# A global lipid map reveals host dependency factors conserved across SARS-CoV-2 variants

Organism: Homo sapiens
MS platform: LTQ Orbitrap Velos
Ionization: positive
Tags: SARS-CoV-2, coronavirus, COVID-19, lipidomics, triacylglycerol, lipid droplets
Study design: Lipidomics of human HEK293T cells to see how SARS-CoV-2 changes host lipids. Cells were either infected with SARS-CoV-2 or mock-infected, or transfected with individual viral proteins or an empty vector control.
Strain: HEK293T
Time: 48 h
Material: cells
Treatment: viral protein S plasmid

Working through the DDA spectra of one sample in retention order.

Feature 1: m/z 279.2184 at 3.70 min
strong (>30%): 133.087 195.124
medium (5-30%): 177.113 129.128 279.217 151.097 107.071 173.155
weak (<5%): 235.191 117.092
Ion C14H31O5+, likely [M+H]+ of C14H30O5; structure open. Class: Organooxygen compounds. Confidence 0.97.
Structure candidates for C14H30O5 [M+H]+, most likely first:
- 2-[2-[2-(2-hexoxyethoxy)ethoxy]ethoxy]ethanol, CCCCCCOCCOCCOCCOCCO (in silico), p=13%
- 2-[2-[2-[2-(3-methylpentoxy)ethoxy]ethoxy]ethoxy]ethanol, CCC(C)CCOCCOCCOCCOCCO, p=6%
- 2-[2-[2-[2-(4-methylpentoxy)ethoxy]ethoxy]ethoxy]ethanol, CC(C)CCCOCCOCCOCCOCCO, p=3%
- other, p=78%
Assigned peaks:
- 107.071 C4H11O3+
- 129.128 C8H17O+
- 133.087 C6H13O3+
- 151.097 C6H15O4+
- 173.155 C10H21O2+
- 177.113 C8H17O4+
- 195.124 C8H19O5+ (loss of C6H12)
- 279.217 C14H31O5+ (precursor)

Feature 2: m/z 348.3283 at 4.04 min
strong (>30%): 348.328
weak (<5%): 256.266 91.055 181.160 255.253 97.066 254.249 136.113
Ion formula C23H42NO+; adduct and structure open. Confidence 1.00.
Assigned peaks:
- 91.055 C7H7+
- 97.066 C6H9O+
- 136.113 C9H14N+
- 181.160 C12H21O+
- 254.249 C16H32NO+ (loss of C7H10)
- 256.266 C16H34NO+ (loss of C7H8)
- 348.328 C23H42NO+ (precursor)

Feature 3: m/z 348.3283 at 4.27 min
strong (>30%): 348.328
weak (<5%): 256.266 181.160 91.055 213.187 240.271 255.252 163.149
Ion formula C23H42NO+; adduct and structure open. Class: Benzene and substituted derivatives. Confidence 1.00.
Assigned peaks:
- 91.055 C7H7+
- 163.149 C12H19+
- 181.160 C12H21O+
- 240.271 C16H34N+
- 256.266 C16H34NO+ (loss of C7H8)
- 348.328 C23H42NO+ (precursor)

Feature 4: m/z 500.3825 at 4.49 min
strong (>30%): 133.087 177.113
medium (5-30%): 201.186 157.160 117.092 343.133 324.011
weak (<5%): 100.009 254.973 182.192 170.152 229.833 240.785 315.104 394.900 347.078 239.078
Ion C24H54NO9+, likely [M+NH4]+ of C24H50O9; structure open. Class: Organooxygen compounds. Confidence 0.95.
Structure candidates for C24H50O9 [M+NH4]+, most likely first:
- CCCCCCCCOCCOCCOCCOCCOCCOCCOCCOCCO, p=47%
- CCCCC(CC)COCCOCCOCCOCCOCCOCCOCCOCCO, p=9%
- other, p=44%
Assigned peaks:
- 117.092 C6H13O2+
- 133.087 C6H13O3+
- 157.160 C10H21O+
- 177.113 C8H17O4+
- 182.192 C12H24N+
- 201.186 C12H25O2+

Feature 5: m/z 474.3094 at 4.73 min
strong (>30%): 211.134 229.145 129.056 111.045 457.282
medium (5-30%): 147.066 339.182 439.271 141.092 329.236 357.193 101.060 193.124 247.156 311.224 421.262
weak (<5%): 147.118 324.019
Ion formula C24H44NO8+; adduct and structure open. Confidence 0.97.
Assigned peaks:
- 101.060 C5H9O2+
- 111.045 C6H7O2+
- 129.056 C6H9O3+
- 141.092 C8H13O2+
- 147.066 C6H11O4+
- 193.124 C12H17O2+
- 211.134 C12H19O3+
- 229.145 C12H21O4+
- 311.224 C18H31O4+
- 357.193 C18H29O7+
- 421.262 C24H37O6+ (loss of 2 H2O + NH3)
- 439.271 C24H39O7+ (loss of H2O + NH3)
- 457.282 C24H41O8+ (loss of NH3)

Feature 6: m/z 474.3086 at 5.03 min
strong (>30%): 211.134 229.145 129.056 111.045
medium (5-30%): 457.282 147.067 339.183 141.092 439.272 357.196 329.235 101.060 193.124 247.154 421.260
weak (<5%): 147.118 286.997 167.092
Ion formula C24H44NO8+; adduct and structure open. Confidence 0.97.
Assigned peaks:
- 101.060 C5H9O2+
- 111.045 C6H7O2+
- 129.056 C6H9O3+
- 141.092 C8H13O2+
- 147.067 C6H11O4+
- 147.118 C11H15+
- 193.124 C12H17O2+
- 211.134 C12H19O3+
- 229.145 C12H21O4+
- 329.235 C18H33O5+
- 421.260 C24H37O6+ (loss of 2 H2O + NH3)
- 439.272 C24H39O7+ (loss of H2O + NH3)
- 457.282 C24H41O8+ (loss of NH3)

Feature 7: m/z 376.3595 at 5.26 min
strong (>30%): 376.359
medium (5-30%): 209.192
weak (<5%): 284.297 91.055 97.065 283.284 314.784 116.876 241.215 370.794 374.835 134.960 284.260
Ion formula C25H46NO+; adduct and structure open. Confidence 0.96.
Assigned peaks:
- 91.055 C7H7+
- 97.065 C6H9O+
- 209.192 C14H25O+
- 284.297 C18H38NO+ (loss of C7H8)
- 376.359 C25H46NO+ (precursor)

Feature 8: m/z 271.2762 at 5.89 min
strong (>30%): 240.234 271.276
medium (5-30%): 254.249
Ion C16H35N2O+, likely [M+H]+ of C16H34N2O; structure open. Confidence 0.99.
Structure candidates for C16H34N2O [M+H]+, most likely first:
- N-(3-aminopropyl)-N-methyldodecanamide, CCCCCCCCCCCC(=O)N(C)CCCN, p=19%
- N-[3-(methylamino)propyl]dodecanamide, CCCCCCCCCCCC(=O)NCCCNC, p=7%
- other, p=74%
Assigned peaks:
- 240.234 C15H30NO+ (loss of CH5N)
- 254.249 C16H32NO+ (loss of NH3)
- 271.276 C16H35N2O+ (precursor)

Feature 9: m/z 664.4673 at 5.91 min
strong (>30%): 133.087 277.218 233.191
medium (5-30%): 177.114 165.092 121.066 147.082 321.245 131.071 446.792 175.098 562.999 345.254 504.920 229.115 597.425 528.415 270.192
Ion C34H66NO11+, likely [M+NH4]+ of C34H62O11; structure open. Confidence 0.93.
Structure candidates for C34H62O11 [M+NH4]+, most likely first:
- Oxtoxynol-10, CC(C)(C)CC(C)(C)c1ccc(OCCOCCOCCOCCOCCOCCOCCOCCOCCOCCO)cc1, p=47%
- CCCCCCCCc1ccc(OCCOCCOCCOCCOCCOCCOCCOCCOCCOCCO)cc1, p=9%
- CCCCCC(C)(C)c1ccc(OCCOCCOCCOCCOCCOCCOCCOCCOCCOCCO)cc1, p=3%
- other, p=41%
Assigned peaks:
- 121.066 C8H9O+
- 131.071 C6H11O3+
- 133.087 C6H13O3+
- 147.082 C10H11O+
- 165.092 C10H13O2+
- 175.098 C8H15O4+
- 177.114 C8H17O4+
- 233.191 C16H25O+
- 277.218 C18H29O2+
- 321.245 C20H33O3+
- 597.425 C30H61O11+ (loss of C4H5N)

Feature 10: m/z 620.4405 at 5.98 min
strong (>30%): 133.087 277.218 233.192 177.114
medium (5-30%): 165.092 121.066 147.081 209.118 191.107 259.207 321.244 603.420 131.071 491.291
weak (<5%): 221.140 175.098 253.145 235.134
Ion C32H62NO10+, likely [M+NH4]+ of C32H58O10; structure open. Confidence 1.00.
Structure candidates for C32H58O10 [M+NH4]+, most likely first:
- Igepal CA, CC(C)(C)CC(C)(C)c1ccc(OCCOCCOCCOCCOCCOCCOCCOCCOCCO)cc1, p=44%
- CCCCCCCCc1ccc(OCCOCCOCCOCCOCCOCCOCCOCCOCCO)cc1, p=14%
- other, p=42%
Assigned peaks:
- 121.066 C8H9O+
- 131.071 C6H11O3+
- 133.087 C6H13O3+
- 147.081 C10H11O+
- 165.092 C10H13O2+
- 175.098 C8H15O4+
- 177.114 C8H17O4+
- 191.107 C12H15O2+
- 209.118 C12H17O3+
- 221.140 C10H21O5+
- 233.192 C16H25O+
- 235.134 C14H19O3+
- 253.145 C14H21O4+
- 259.207 C18H27O+
- 277.218 C18H29O2+
- 321.244 C20H33O3+

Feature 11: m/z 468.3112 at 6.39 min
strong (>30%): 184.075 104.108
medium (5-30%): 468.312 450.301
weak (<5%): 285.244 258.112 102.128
Fragments are those of a lysophosphatidylcholine. Mass fits LPC 14:0, C22H46NO7P, as [M+H]+.
Assigned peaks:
- 104.108 C5H14NO+
- 184.075 C5H15NO4P+
- 285.244 C17H33O3+
- 450.301 C22H45NO6P+ (loss of H2O)
- 468.312 C22H47NO7P+ (precursor)

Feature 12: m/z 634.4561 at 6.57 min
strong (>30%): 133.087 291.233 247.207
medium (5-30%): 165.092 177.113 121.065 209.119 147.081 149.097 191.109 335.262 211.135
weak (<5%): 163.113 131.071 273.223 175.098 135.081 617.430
[M+NH4]+ of C33H60O10: Nonoxynol-9, CCCCCCCCCc1ccc(OCCOCCOCCOCCOCCOCCOCCOCCOCCO)cc1, or an isomer much like it. Class: Phenol ethers. Confidence 1.00.
Structure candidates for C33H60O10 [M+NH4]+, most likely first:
- Nonoxynol-9, CCCCCCCCCc1ccc(OCCOCCOCCOCCOCCOCCOCCOCCOCCO)cc1, p=38%
- CCC(C)CC(C)(CC)c1ccc(OCCOCCOCCOCCOCCOCCOCCOCCOCCO)cc1, p=6%
- CCC(C)CCC(CC)c1ccc(OCCOCCOCCOCCOCCOCCOCCOCCOCCO)cc1, p=5%
- CCCCCCC(C)(C)c1ccc(OCCOCCOCCOCCOCCOCCOCCOCCOCCO)cc1, p=4%
- other, p=47%
Assigned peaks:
- 121.065 C8H9O+
- 131.071 C6H11O3+
- 133.087 C6H13O3+
- 147.081 C10H11O+
- 149.097 C10H13O+
- 163.113 C11H15O+
- 165.092 C10H13O2+
- 177.113 C8H17O4+
- 191.109 C12H15O2+
- 209.119 C12H17O3+
- 211.135 C12H19O3+
- 247.207 C17H27O+
- 273.223 C19H29O+
- 291.233 C19H31O2+
